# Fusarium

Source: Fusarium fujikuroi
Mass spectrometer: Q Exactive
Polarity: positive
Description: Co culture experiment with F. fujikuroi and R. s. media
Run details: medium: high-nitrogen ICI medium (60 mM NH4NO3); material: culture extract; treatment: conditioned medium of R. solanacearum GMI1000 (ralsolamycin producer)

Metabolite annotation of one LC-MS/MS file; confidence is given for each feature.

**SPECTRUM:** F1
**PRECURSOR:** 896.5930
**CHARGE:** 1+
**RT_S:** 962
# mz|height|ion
71.087|12|C5H11+
73.029|3|
85.102|9|C6H13+
87.045|100|C4H7O2+
88.048|4|
89.061|9|C4H9O2+
115.040|3|
117.092|3|
121.066|3|
131.071|3|
133.086|4|
135.081|3|
147.081|4|
149.097|2|
165.091|2|
227.084|3|
247.205|12|C17H27O+
291.233|7|C19H31O2+
//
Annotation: C45H86NO16+; most likely C45H82O16 as [M+NH4]+. No structure assigned.
Chance of each structure for C45H82O16 [M+NH4]+: CCCCCCCCCc1ccc(OCCOCCOCCOCCOCCOCCOCCOCCOCCOCCOCCOCCOCCOCCOC(C)=O)cc1 (in silico), p=22%; not listed, p=78%

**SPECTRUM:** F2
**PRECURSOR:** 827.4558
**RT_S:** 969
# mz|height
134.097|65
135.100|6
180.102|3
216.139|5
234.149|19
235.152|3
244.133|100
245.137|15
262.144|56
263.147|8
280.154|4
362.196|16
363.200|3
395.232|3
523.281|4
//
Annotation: Unknown.

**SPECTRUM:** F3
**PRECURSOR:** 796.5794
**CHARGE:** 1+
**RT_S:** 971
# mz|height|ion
57.071|51|C4H9+
67.055|50|C5H7+
69.071|26|C5H9+
71.087|70|C5H11+
73.029|58|C3H5O2+
81.071|58|C6H9+
83.086|34|C6H11+
85.102|45|C6H13+
91.055|38|C7H7+
93.071|32|C7H9+
95.086|73|C7H11+
97.102|30|C7H13+
105.071|30|C8H9+
109.102|34|C8H13+
119.086|34|C9H11+
123.117|25|C9H15+
655.565|100|C43H75O4+
656.570|49|
//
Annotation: Lipid PE 40:4 (C45H82NO8P, [M+H]+); chains and positions are not fixed.

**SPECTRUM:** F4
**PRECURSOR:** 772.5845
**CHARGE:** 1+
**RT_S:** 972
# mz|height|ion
57.071|69|C4H9+
67.055|38|C5H7+
69.071|45|C5H9+
71.087|87|C5H11+
81.071|62|C6H9+
83.086|42|C6H11+
85.102|65|C6H13+
87.045|28|C4H7O2+
89.061|82|
93.071|25|C7H9+
95.086|76|C7H11+
97.102|48|C7H13+
109.102|47|C8H13+
135.117|25|C10H15+
184.074|40|C5H15NO4P+
309.280|36|C20H37O2+
631.566|100|C41H75O4+
632.568|55|
//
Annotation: Ion formula C43H83NO8P+; adduct and structure open. Class: Glycerophospholipids.

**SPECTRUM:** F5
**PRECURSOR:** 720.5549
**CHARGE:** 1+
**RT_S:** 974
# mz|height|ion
57.071|41|C4H9+
59.050|35|C3H7O+
69.071|19|C5H9+
71.087|84|C5H11+
81.071|33|C6H9+
83.086|43|C6H11+
85.102|49|C6H13+
87.045|100|C4H7O2+
89.061|18|
95.086|47|C7H11+
97.102|28|C7H13+
109.102|32|C8H13+
123.117|16|C9H15+
282.279|16|C18H36NO+
577.516|21|
578.524|23|
579.535|97|C37H71O4+
580.538|36|
//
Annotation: Ion formula C39H79NO8P+; adduct and structure open. Class: Glycerophospholipids.

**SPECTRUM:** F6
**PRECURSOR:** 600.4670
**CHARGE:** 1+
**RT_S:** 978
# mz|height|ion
57.071|19|C4H9+
71.087|27|C5H11+
73.066|8|C4H9O+
85.102|21|C6H13+
87.045|7|C4H7O2+
89.061|100|C4H9O2+
90.064|3|
97.102|3|C7H13+
99.118|5|C7H15+
105.070|6|
111.117|3|C8H15+
113.133|3|C8H17+
117.091|6|C6H13O2+
133.086|42|C6H13O3+
177.112|10|C8H17O4+
459.325|3|
471.308|10|
511.355|3|
//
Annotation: [M+NH4]+ of Polidocanol (C30H62O10); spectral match. CCCCCCCCCCCCOCCOCCOCCOCCOCCOCCOCCOCCOCCO The spectrum does not place double bonds or branches. Class: Organic oxygen compounds > Organooxygen compounds.

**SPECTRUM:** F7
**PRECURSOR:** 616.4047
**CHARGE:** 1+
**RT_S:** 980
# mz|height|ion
57.071|11|C4H9+
59.050|19|C3H7O+
71.087|35|C5H11+
73.029|77|C3H5O2+
73.066|6|C4H9O+
85.102|20|C6H13+
87.045|22|C4H7O2+
89.061|27|C4H9O2+
105.070|7|C8H9+
115.039|100|C5H7O3+
121.065|15|C8H9O+
133.086|16|C6H13O3+
147.081|7|C10H11O+
165.091|16|C10H13O2+
247.206|20|C17H27O+
291.232|25|C19H31O2+
485.324|38|
486.328|15|
//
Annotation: C32H58NO10+; most likely C32H54O10 as [M+NH4]+. No structure assigned.

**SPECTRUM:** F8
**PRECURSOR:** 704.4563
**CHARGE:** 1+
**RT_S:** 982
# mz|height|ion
57.071|14|C4H9+
69.071|6|C5H9+
71.087|30|C5H11+
73.029|79|C3H5O2+
83.086|7|C6H11+
85.102|22|C6H13+
87.045|11|C4H7O2+
89.061|18|C4H9O2+
95.086|6|C7H11+
115.039|100|C5H7O3+
121.065|11|C8H9O+
133.086|8|C6H13O3+
147.081|7|C10H11O+
165.091|8|C10H13O2+
247.206|25|C17H27O+
291.232|23|C19H31O2+
313.274|13|C19H37O3+
339.290|9|C21H39O3+
//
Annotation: C36H66NO12+; most likely C36H62O12 as [M+NH4]+. No structure assigned.

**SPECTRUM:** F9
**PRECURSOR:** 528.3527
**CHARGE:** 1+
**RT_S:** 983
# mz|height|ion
57.071|15|C4H9+
71.087|33|C5H11+
73.029|44|C3H5O2+
85.102|16|C6H13+
87.045|21|C4H7O2+
89.061|29|
100.113|8|
105.071|17|C8H9+
115.039|100|C5H7O3+
121.065|28|C8H9O+
129.055|14|C6H9O3+
133.087|11|
165.091|24|C10H13O2+
247.206|11|C17H27O+
291.232|16|C19H31O2+
389.306|8|C25H41O3+
439.319|39|
440.324|17|
//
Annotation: C28H50NO8+; most likely C28H46O8 as [M+NH4]+. No structure assigned.

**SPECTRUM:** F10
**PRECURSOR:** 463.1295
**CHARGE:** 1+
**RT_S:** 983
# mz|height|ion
57.071|6|C4H9+
71.086|6|C5H11+
73.048|7|
87.093|6|C4H11N2+
89.061|7|
90.092|5|C4H12NO+
91.058|25|C4H11S+
167.055|16|
223.064|74|
224.064|13|
225.043|41|
226.044|8|
281.052|8|
285.010|13|
299.062|100|C16H13NO3S+•
300.063|26|
301.060|8|C16H8F3N2O+
355.069|11|
//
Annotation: Ion formula C23H22F3N2O3S+; adduct and structure open.

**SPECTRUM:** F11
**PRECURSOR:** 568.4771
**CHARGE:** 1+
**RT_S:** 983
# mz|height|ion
57.071|62|C4H9+
59.050|26|C3H7O+
71.087|97|C5H11+
85.102|74|C6H13+
87.045|19|C4H7O2+
89.061|100|
99.117|19|C7H15+
115.040|26|C5H7O3+
117.091|20|C6H13O2+
133.087|30|
134.097|43|
282.277|42|
283.283|57|
310.306|29|
311.314|42|
425.341|27|
426.344|26|
481.329|37|
//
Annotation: Ion formula C30H66NO8+; adduct and structure open. Class: Organooxygen compounds.

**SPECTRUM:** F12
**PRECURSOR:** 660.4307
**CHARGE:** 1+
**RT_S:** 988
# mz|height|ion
57.071|9|C4H9+
59.050|10|C3H7O+
71.087|29|C5H11+
73.029|73|C3H5O2+
85.102|17|C6H13+
87.045|13|C4H7O2+
89.061|18|C4H9O2+
115.039|100|C5H7O3+
116.043|5|
117.091|3|
121.065|12|C8H9O+
133.086|10|C6H13O3+
147.081|6|C10H11O+
165.091|11|C10H13O2+
209.118|3|
247.206|23|C17H27O+
248.210|4|
291.232|24|C19H31O2+
//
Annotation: C34H62NO11+; most likely C34H58O11 as [M+NH4]+. No structure assigned.

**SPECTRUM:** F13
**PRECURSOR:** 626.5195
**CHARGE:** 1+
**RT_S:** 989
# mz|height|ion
57.071|74|C4H9+
59.050|27|C3H7O+
71.087|92|C5H11+
73.030|22|C3H5O2+
73.066|22|C4H9O+
85.102|76|C6H13+
87.045|25|C4H7O2+
89.061|100|
90.092|69|
95.086|17|C7H11+
97.102|17|C7H13+
105.070|32|C8H9+
115.039|22|C5H7O3+
115.076|23|C6H11O2+
117.091|23|C6H13O2+
133.087|31|
451.315|27|
539.335|33|
//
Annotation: Ion formula C33H72NO9+; adduct and structure open. Class: Organooxygen compounds.

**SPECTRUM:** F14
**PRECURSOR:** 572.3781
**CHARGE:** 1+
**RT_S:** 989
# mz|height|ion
57.071|14|C4H9+
71.087|34|C5H11+
73.029|68|C3H5O2+
85.102|19|C6H13+
87.045|12|C4H7O2+
89.061|27|C4H9O2+
105.070|7|C8H9+
115.039|100|C5H7O3+
116.043|6|
121.065|22|C8H9O+
133.086|16|C6H13O3+
146.118|8|
147.081|7|C10H11O+
165.091|22|C10H13O2+
209.118|9|C12H17O3+
247.206|22|C17H27O+
291.232|26|C19H31O2+
483.346|11|
//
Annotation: C30H54NO9+; most likely C30H50O9 as [M+NH4]+. No structure assigned.

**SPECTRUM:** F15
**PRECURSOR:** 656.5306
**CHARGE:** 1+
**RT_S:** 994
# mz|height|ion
57.071|55|C4H9+
59.050|24|C3H7O+
69.071|13|C5H9+
71.087|83|C5H11+
73.029|21|C3H5O2+
73.066|19|C4H9O+
83.087|11|C6H11+
85.102|55|C6H13+
87.045|26|C4H7O2+
89.061|100|
90.092|26|
97.102|14|C7H13+
105.071|11|C8H9+
115.039|50|C5H7O3+
117.091|29|C6H13O2+
133.086|27|
568.397|15|
569.337|26|
//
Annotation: Ion formula C34H74NO10+; adduct and structure open. Class: Organooxygen compounds.

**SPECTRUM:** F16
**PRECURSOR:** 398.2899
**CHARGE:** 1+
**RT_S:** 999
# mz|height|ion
57.071|8|C4H9+
67.055|13|C5H7+
69.071|19|C5H9+
81.071|59|C6H9+
83.086|20|C6H11+
87.045|8|C4H7O2+
95.086|100|C7H11+
97.102|8|C7H13+
107.086|15|C8H11+
109.102|45|C8H13+
121.102|13|C9H13+
123.117|26|C9H15+
135.117|13|C10H15+
137.133|13|C10H17+
149.133|17|C11H17+
151.148|9|C11H19+
163.148|22|C12H19+
177.164|8|C13H21+
//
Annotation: C22H40NO5+; most likely C22H36O5 as [M+NH4]+. No structure assigned.

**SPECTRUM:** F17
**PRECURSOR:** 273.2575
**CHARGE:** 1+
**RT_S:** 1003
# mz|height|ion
69.071|22|C5H9+
81.071|26|C6H9+
95.086|47|C7H11+
107.086|19|C8H11+
109.102|50|C8H13+
121.102|31|C9H13+
123.117|31|C9H15+
135.117|24|C10H15+
137.133|17|C10H17+
149.133|58|C11H17+
163.148|100|C12H19+
175.148|21|C13H19+ (C7H14 lost)
177.164|35|C13H21+ (C7H12 lost)
191.180|20|C14H23+ (C6H10 lost)
203.180|21|C15H23+ (C5H10 lost)
217.196|22|C16H25+ (C4H8 lost)
232.169|23|
273.257|83|C20H33+ (precursor)
//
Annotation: Ion formula C20H33+; adduct and structure open.

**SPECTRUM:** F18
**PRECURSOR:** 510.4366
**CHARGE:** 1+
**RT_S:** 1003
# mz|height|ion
57.071|55|C4H9+
59.050|14|C3H7O+
69.071|12|C5H9+
71.087|75|C5H11+
73.066|12|C4H9O+
85.102|56|C6H13+
87.045|16|C4H7O2+
89.061|100|
97.102|12|C7H13+
99.118|13|C7H15+
100.113|22|
117.091|14|C6H13O2+
133.086|40|
227.201|17|C14H27O2+
282.279|11|
357.279|18|
358.282|20|
397.309|24|
//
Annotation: Ion formula C27H60NO7+; adduct and structure open. Class: Organooxygen compounds.

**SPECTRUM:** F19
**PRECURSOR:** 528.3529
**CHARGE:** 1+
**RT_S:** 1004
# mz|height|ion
57.071|7|C4H9+
71.087|22|C5H11+
73.029|37|C3H5O2+
85.102|14|C6H13+
87.045|6|C4H7O2+
89.061|10|
115.039|100|C5H7O3+
116.043|6|
121.065|23|C8H9O+
133.086|6|
147.081|5|C10H11O+
165.091|20|C10H13O2+
209.117|6|C12H17O3+
247.118|3|
247.206|13|C17H27O+
248.210|2|
291.232|13|C19H31O2+
357.279|5|
//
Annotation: C28H50NO8+; most likely C28H46O8 as [M+NH4]+. No structure assigned.

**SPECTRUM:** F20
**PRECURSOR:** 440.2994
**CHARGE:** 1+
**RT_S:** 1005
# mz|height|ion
57.071|34|C4H9+
71.087|99|C5H11+
73.029|41|C3H5O2+
81.071|16|C6H9+
85.102|55|C6H13+
87.045|50|C4H7O2+
89.061|22|
95.086|21|C7H11+
100.113|10|
109.102|10|C8H13+
115.039|100|C5H7O3+
121.065|51|C8H9O+
123.117|14|C9H15+
133.086|14|
135.117|9|C10H15+
165.091|26|C10H13O2+
209.117|12|C12H17O3+
247.206|10|C17H27O+
//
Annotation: C24H42NO6+; most likely C24H38O6 as [M+NH4]+. No structure assigned.

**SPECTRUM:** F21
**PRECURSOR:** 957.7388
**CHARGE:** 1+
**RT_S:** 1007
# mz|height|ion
71.087|3|
101.060|5|C5H9O2+
159.117|5|C12H15+
209.133|3|
213.165|5|C16H21+
227.144|4|
227.179|3|
229.158|3|
241.194|3|
245.153|3|
319.242|11|C24H31+
337.253|23|C24H33O+
338.256|6|
355.263|5|C24H35O2+
425.341|100|C29H45O2+
426.345|31|
443.352|10|C29H47O3+
444.354|4|
//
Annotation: Ion formula C58H101O10+; adduct and structure open. Class: Steroids and steroid derivatives.

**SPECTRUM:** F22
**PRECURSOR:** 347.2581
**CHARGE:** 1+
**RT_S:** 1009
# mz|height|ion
101.060|7|C5H9O2+
133.102|9|C10H13+
159.117|7|C12H15+
161.132|6|C12H17+
173.133|21|C13H17+
175.149|8|C13H19+
187.149|38|C14H19+
188.152|6|
191.107|11|C12H15O2+
201.164|27|C15H21+
229.195|33|C17H25+
230.199|8|
257.190|16|C18H25O+ (C4H10O2 lost)
275.201|23|C18H27O2+ (C4H8O lost)
287.200|18|C19H27O2+ (C3H8O lost)
329.248|86|C22H33O2+ (H2O lost)
330.251|19|
347.258|100|C22H35O3+ (precursor)
//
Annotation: Ion formula C22H35O3+; adduct and structure open.

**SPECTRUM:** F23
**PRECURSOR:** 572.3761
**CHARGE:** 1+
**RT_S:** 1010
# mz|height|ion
57.071|10|C4H9+
71.087|29|C5H11+
73.029|61|C3H5O2+
85.102|20|C6H13+
87.045|10|C4H7O2+
89.061|27|C4H9O2+
105.071|8|C8H9+
115.039|100|C5H7O3+
119.086|43|C9H11+
121.065|21|C8H9O+
133.086|17|C6H13O3+
146.118|6|
149.096|7|C10H13O+
165.091|20|C10H13O2+
209.117|7|C12H17O3+
247.206|14|C17H27O+
291.232|20|C19H31O2+
483.344|9|
//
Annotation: C30H54NO9+; most likely C30H50O9 as [M+NH4]+. No structure assigned.

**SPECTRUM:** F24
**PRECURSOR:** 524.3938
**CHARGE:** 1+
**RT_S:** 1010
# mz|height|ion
57.071|34|C4H9+
71.087|42|C5H11+
73.029|37|C3H5O2+
73.066|22|C4H9O+
85.102|34|C6H13+
87.045|14|C4H7O2+
89.061|100|
100.113|23|
115.039|91|C5H7O3+
115.076|62|C6H11O2+
133.086|16|
321.258|23|
339.268|46|
357.279|71|
358.282|19|
429.336|48|C28H45O3+ (C2H9NO3 lost)
430.340|15|
471.348|22|C30H47O4+ (2 H2O + NH3 lost)
//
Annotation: Ion formula C30H54NO6+; adduct and structure open. Class: Steroids and steroid derivatives.

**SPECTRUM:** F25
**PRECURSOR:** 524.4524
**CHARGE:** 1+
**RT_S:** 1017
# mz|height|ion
57.071|27|C4H9+
59.050|15|C3H7O+
69.071|6|C5H9+
71.087|37|C5H11+
73.029|9|C3H5O2+
73.066|11|C4H9O+
83.086|8|C6H11+
85.102|30|C6H13+
87.045|13|C4H7O2+
89.061|100|
100.113|21|
115.040|6|C5H7O3+
115.076|25|C6H11O2+
117.092|7|C6H13O2+
131.107|8|C7H15O2+
133.087|14|
186.222|7|C12H28N+
357.279|10|
//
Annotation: Ion formula C28H62NO7+; adduct and structure open. Class: Organooxygen compounds.

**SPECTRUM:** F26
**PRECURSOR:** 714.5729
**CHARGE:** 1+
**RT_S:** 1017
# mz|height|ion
57.071|71|C4H9+
59.050|41|C3H7O+
69.071|12|C5H9+
71.087|80|C5H11+
73.029|14|C3H5O2+
73.066|20|C4H9O+
81.071|17|C6H9+
83.086|18|C6H11+
85.102|66|C6H13+
87.045|24|C4H7O2+
89.061|100|
95.086|15|C7H11+
97.102|13|C7H13+
115.076|11|C6H11O2+
117.091|26|C6H13O2+
133.086|25|
309.279|14|C20H37O2+
627.384|20|
//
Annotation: C37H80NO11+; most likely C37H76O11 as [M+NH4]+. No structure assigned. Class: Organooxygen compounds.
Chance of each structure for C37H76O11 [M+NH4]+: CCCCCCCCCCCCCCCCCOCCOCCOCCOCCOCCOCCOCCOCCOCCOCCO, p=10%; not listed, p=90%

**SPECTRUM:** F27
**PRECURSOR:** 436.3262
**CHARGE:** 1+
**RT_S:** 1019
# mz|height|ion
57.071|19|C4H9+
59.050|4|C3H7O+
69.071|3|
71.087|23|C5H11+
73.029|30|C3H5O2+
73.066|4|
83.086|3|
85.102|18|C6H13+
87.045|6|C4H7O2+
89.061|29|C4H9O2+
97.102|3|
99.118|3|
100.113|8|
115.039|100|C5H7O3+
115.076|3|
116.043|5|
133.086|6|C6H13O3+
247.118|5|
//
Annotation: C22H46NO7+; most likely C22H42O7 as [M+NH4]+. No structure assigned.
